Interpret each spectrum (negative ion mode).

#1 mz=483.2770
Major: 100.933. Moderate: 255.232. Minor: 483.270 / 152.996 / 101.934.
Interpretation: No annotation. It comes off at 439 s. Energy setting: 30.

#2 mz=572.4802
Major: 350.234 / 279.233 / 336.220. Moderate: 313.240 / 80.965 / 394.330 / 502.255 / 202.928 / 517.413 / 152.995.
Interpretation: Unassigned. It comes off at 439 s. Energy setting: 30.

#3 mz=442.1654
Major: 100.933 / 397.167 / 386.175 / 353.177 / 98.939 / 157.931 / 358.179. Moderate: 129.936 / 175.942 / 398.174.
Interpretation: Not annotated. It comes off at 439 s. Energy setting: 30.

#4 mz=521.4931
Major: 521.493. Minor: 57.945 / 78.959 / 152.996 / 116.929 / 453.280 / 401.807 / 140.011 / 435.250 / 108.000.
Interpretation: No confident match or formula. It comes off at 441 s. Energy setting: 30.

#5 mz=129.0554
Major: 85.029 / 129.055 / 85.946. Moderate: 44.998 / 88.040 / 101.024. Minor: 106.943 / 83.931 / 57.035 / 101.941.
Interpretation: Ion formula C6H9O3-; adduct and structure open. It comes off at 464 s. Energy setting: 30.
Peak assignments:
  44.998 CHO2-
  57.035 C3H5O-
  85.029 C4H5O2-
  101.024 C4H5O3-
  129.055 C6H9O3- (precursor)

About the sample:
Organism: Mus musculus
Mass spectrometer: Thermo Orbitrap Exploris 120
Study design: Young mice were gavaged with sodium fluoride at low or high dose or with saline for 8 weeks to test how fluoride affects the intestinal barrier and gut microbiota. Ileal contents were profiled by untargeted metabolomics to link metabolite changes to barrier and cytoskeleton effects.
Strain: C57BL/6J
Material: ileal contents
Extract: 80% methanol-water
Time: 8 weeks
Dose: 12 mg/kg
Treatment: sodium fluoride (gavage)
Dataset: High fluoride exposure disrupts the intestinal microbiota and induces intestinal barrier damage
